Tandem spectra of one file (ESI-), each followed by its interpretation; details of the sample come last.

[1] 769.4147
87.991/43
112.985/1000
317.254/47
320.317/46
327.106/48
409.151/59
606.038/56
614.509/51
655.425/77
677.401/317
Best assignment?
Ion formula C41H60F3O10-; adduct and structure open. Likely class: Benzene and substituted derivatives. This ion alone may not settle the call. Retention time: 4.9 min. Energy setting: 30.
Peak assignments: 112.985 C2F3O2-

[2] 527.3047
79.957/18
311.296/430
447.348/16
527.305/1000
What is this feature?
Likely formula C28H48O7S ([M-H]-, ion C28H47O7S-). Retention time: 7.7 min. Energy setting: 30.
Peak assignments: 311.296 C20H39O2-; 527.305 C28H47O7S- precursor

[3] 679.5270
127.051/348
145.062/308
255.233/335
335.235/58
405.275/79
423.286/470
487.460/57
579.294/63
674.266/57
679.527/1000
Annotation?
Ion formula C39H71N2O7-; adduct and structure open. Likely class: Carboxylic acids and derivatives. Retention time: 8.5 min. Energy setting: 30.
Peak assignments: 127.051 C5H7N2O2-; 145.062 C5H9N2O3-; 255.233 C16H31O2-; 335.235 C19H31N2O3-; 405.275 C23H37N2O4-; 423.286 C23H39N2O5-; 679.527 C39H71N2O7- precursor

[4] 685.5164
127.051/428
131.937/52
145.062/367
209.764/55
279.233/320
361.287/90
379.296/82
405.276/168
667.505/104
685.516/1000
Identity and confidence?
Ion formula C41H69N2O6-; adduct and structure open. Likely class: Carboxylic acids and derivatives. Retention time: 9.0 min. Energy setting: 30.
Peak assignments: 127.051 C5H7N2O2-; 145.062 C5H9N2O3-; 279.233 C18H31O2-; 361.287 C22H37N2O2-; 379.296 C22H39N2O3-; 405.276 C23H37N2O4-; 667.505 C41H67N2O5-; 685.516 C41H69N2O6- precursor

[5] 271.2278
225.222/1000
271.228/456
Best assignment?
Ion formula C16H31O3-; adduct and structure open. Likely class: Fatty Acyls. Retention time: 4.9 min. Energy setting: 30.
Peak assignments: 225.222 C15H29O-; 271.228 C16H31O3- precursor

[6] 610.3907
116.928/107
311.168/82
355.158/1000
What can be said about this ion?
Unassigned. Retention time: 6.9 min. Energy setting: 30.

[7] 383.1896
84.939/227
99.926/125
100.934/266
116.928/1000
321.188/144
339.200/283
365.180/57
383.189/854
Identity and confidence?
No confident match or formula. Retention time: 8.6 min. Energy setting: 30.

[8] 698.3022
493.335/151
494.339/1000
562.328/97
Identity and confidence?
No confident match or formula. Retention time: 8.1 min. Energy setting: 30.

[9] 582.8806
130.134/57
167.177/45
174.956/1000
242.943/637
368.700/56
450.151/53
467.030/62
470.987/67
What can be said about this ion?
No annotation. Retention time: 7.5 min. Energy setting: 30.

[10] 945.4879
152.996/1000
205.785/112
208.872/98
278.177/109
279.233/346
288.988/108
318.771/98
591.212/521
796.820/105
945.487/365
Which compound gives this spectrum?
[M+Na-2H]- of C45H82O15P2: DLCL 36:4, CCCCCC=CC=CCCCCCCCCC(=O)OCC(O)COP(=O)(O)OCC(O)COP(=O)(O)OCC(O)COC(=O)CCCCCCCCC=CC=CCCCCC, or an isomer much like it. Likely class: Glycerophospholipids. This ion alone may not settle the call. Retention time: 7.9 min. Energy setting: 30.
Peak assignments: 279.233 C18H31O2-; 945.487 C45H80NaO15P2- precursor

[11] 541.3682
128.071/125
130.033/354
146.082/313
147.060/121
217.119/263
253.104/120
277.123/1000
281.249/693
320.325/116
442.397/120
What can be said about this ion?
Likely formula C29H54N2O5S ([M-H]-, ion C29H53N2O5S-). Retention time: 6.6 min. Energy setting: 30.
Peak assignments: 128.071 C6H10NO2-; 130.033 C5H8NOS-; 146.082 C6H12NO3-; 147.060 C5H11N2OS-; 217.119 C9H17N2O4-; 253.104 C17H17S-; 281.249 C18H33O2-

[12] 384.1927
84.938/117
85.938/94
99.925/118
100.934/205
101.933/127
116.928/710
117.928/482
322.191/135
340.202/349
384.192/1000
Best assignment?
No confident match or formula. Retention time: 8.5 min. Energy setting: 30.

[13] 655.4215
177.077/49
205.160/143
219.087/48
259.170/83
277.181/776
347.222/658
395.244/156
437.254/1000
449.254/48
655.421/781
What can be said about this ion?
Likely formula C39H60O8 ([M-H]-, ion C39H59O8-). Likely class: Benzene and substituted derivatives. Retention time: 5.0 min. Energy setting: 30.
Structure candidates for C39H60O8 [M-H]-, most likely first: CC(C)(C)c1cc(CCC(=O)OCC(CO)(CO)COC(=O)CCc2cc(C(C)(C)C)c(O)c(C(C)(C)C)c2)cc(C(C)(C)C)c1O: 0.55; not listed: 0.45
Peak assignments: 177.077 C7H13O5-; 205.160 C14H21O-; 219.087 C9H15O6-; 259.170 C17H23O2-; 277.181 C17H25O3-; 347.222 C21H31O4-; 395.244 C22H35O6-; 437.254 C24H37O7-; 449.254 C25H37O7-; 655.421 C39H59O8- precursor

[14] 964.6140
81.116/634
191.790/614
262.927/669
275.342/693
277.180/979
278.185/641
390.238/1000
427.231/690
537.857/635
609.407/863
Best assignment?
Unknown. Retention time: 8.8 min. Energy setting: 30.

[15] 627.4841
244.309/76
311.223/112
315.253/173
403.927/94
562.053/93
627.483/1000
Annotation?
Ion formula C36H67O8-; adduct and structure open. Likely class: Fatty Acyls. This ion alone may not settle the call. Retention time: 4.5 min. Energy setting: 30.
Peak assignments: 311.223 C18H31O4-; 315.253 C18H35O4-; 627.483 C36H67O8- precursor

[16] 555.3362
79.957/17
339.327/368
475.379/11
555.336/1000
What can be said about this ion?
Likely formula C30H52O7S ([M-H]-, ion C30H51O7S-). Retention time: 8.8 min. Energy setting: 30.
Peak assignments: 339.327 C22H43O2-; 555.336 C30H51O7S- precursor

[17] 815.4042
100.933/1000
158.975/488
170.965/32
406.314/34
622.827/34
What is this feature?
Unassigned. Retention time: 4.8 min. Energy setting: 30.

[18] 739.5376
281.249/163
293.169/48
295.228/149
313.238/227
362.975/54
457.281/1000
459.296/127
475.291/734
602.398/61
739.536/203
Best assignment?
Likely formula C42H76O10 ([M-H]-, ion C42H75O10-). Retention time: 8.2 min. Energy setting: 30.
Peak assignments: 281.249 C18H33O2-; 295.228 C18H31O3-; 313.238 C18H33O4-; 457.281 C24H41O8-; 459.296 C24H43O8-; 475.291 C24H43O9-; 739.536 C42H75O10- precursor

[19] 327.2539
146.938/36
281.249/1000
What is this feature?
Ion formula C19H35O4-; adduct and structure open. Likely class: Fatty Acyls. Retention time: 7.2 min. Energy setting: 30.
Peak assignments: 281.249 C18H33O2-

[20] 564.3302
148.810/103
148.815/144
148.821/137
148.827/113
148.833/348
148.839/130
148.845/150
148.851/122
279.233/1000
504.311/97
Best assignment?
Fragments are those of a lysophosphatidylcholine. Mass fits LPC 18:2, C26H50NO7P, as [M+HCOO]-. The chain is known only by its carbons and double bonds. Retention time: 4.7 min. Energy setting: 30.
Peak assignments: 279.233 C18H31O2-; 504.311 C25H47NO7P-

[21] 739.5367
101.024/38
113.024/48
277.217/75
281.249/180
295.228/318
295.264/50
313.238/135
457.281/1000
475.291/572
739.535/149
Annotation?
Likely formula C42H76O10 ([M-H]-, ion C42H75O10-). Retention time: 8.5 min. Energy setting: 30.
Peak assignments: 113.024 C5H5O3-; 277.217 C18H29O2-; 281.249 C18H33O2-; 295.228 C18H31O3-; 295.264 C19H35O2-; 313.238 C18H33O4-; 457.281 C24H41O8-; 475.291 C24H43O9-; 739.535 C42H75O10- precursor

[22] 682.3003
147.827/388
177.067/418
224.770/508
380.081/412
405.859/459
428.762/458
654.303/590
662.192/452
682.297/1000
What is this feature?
Unknown. Retention time: 5.1 min. Energy setting: 30.

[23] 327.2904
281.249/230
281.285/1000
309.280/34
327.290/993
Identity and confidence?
Ion formula C20H39O3-; adduct and structure open. Likely class: Fatty Acyls. Retention time: 8.4 min. Energy setting: 30.
Peak assignments: 281.249 C18H33O2-; 281.285 C19H37O-; 327.290 C20H39O3- precursor

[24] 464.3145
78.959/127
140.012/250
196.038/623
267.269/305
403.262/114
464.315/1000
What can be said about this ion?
Ion formula C23H47NO6P-; adduct and structure open. Likely class: Glycerophospholipids. Retention time: 5.9 min. Energy setting: 30.
Peak assignments: 78.959 O3P-; 140.012 C2H7NO4P-; 196.038 C5H11NO5P-; 267.269 C18H35O-; 403.262 C21H40O5P-; 464.315 C23H47NO6P- precursor

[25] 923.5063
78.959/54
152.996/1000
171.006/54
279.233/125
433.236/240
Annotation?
C45H82O15P2, [M-H]-: *OCC(O)COP(=O)(O)OCC(O)COP(=O)(O)OCC(O)CO* with * = 2 chains, 36:4 in total or an isomer (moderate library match). Sum composition; the individual chains are not resolved. Retention time: 7.9 min. Energy setting: 30.
Peak assignments: 78.959 O3P-; 152.996 C3H6O5P-; 171.006 C3H8O6P-; 279.233 C18H31O2-

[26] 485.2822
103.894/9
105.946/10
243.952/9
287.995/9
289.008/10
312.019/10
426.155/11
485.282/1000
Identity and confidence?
No annotation. Retention time: 5.3 min. Energy setting: 30.

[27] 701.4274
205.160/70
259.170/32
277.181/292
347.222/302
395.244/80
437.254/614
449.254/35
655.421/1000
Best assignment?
Ion formula C40H61O10-; adduct and structure open. Retention time: 4.9 min. Energy setting: 30.
Peak assignments: 205.160 C14H21O-; 277.181 C17H25O3-; 347.222 C21H31O4-; 395.244 C22H35O6-; 437.254 C24H37O7-; 655.421 C39H59O8-

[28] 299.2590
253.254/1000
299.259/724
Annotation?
Ion formula C18H35O3-; adduct and structure open. Likely class: Fatty Acyls. Retention time: 6.9 min. Energy setting: 30.
Peak assignments: 253.254 C17H33O-; 299.259 C18H35O3- precursor

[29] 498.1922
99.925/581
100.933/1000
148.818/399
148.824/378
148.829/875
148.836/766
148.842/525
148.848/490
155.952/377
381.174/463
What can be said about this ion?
Unassigned. Retention time: 4.5 min. Energy setting: 30.

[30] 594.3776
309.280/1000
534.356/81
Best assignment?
Fragments are those of a lysophosphatidylcholine. Mass fits LPC 20:1, C28H56NO7P, as [M+HCOO]-. Double-bond position and branching are not determined. Retention time: 5.0 min. Energy setting: 30.
Peak assignments: 309.280 C20H37O2-; 534.356 C27H53NO7P-

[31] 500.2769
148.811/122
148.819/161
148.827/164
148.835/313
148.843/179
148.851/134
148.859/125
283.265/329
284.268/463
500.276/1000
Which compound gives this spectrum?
No confident match or formula. Retention time: 7.2 min. Energy setting: 30.

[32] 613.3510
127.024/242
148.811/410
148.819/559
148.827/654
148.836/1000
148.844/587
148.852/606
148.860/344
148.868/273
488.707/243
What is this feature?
No annotation. Retention time: 5.2 min. Energy setting: 30.

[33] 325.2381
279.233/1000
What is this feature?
Ion formula C19H33O4-; adduct and structure open. Retention time: 5.9 min. Energy setting: 30.
Peak assignments: 279.233 C18H31O2-

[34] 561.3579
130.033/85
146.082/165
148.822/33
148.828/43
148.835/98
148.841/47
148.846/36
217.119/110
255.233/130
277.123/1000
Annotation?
Ion formula C28H53N2O7S-; adduct and structure open. Retention time: 6.4 min. Energy setting: 30.
Peak assignments: 130.033 C5H8NOS-; 146.082 C6H12NO3-; 217.119 C9H17N2O4-; 255.233 C16H31O2-

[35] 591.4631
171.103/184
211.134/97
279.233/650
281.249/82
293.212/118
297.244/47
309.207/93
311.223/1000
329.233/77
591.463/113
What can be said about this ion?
Ion formula C36H63O6-; adduct and structure open. Likely class: Fatty Acyls. Retention time: 8.5 min. Energy setting: 30.
Peak assignments: 171.103 C9H15O3-; 211.134 C12H19O3-; 279.233 C18H31O2-; 281.249 C18H33O2-; 293.212 C18H29O3-; 297.244 C18H33O3-; 309.207 C18H29O4-; 311.223 C18H31O4-; 329.233 C18H33O5-; 591.463 C36H63O6- precursor

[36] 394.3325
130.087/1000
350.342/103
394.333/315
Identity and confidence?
Likely formula C24H45NO3 ([M-H]-, ion C24H44NO3-). Likely class: Carboxylic acids and derivatives. Retention time: 6.9 min. Energy setting: 30.
Peak assignments: 130.087 C6H12NO2-; 350.342 C23H44NO-; 394.333 C24H44NO3- precursor

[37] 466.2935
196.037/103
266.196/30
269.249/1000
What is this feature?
Level 3: LPE 17:0 | C22H46NO7P | [M-H]-. Retention time: 4.2 min. Energy setting: 30.
Peak assignments: 196.037 C5H11NO5P-; 269.249 C17H33O2-

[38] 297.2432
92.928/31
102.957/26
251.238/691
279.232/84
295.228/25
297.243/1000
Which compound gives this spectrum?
Ion formula C18H33O3-; adduct and structure open. Likely class: Fatty Acyls. May be an in-source fragment. Retention time: 5.2 min. Energy setting: 30.
Peak assignments: 251.238 C17H31O-; 279.232 C18H31O2-; 297.243 C18H33O3- precursor

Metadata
Species: Helicoverpa armigera
Instrument: Thermo Fusion Tribrid Orbitrap
Material: whole larvae
Method: negative mode
Treatment: artificial diet (control)
Medium: artificial diet
Time: late response (48 h)
Sample metadata: sample source: Late
Data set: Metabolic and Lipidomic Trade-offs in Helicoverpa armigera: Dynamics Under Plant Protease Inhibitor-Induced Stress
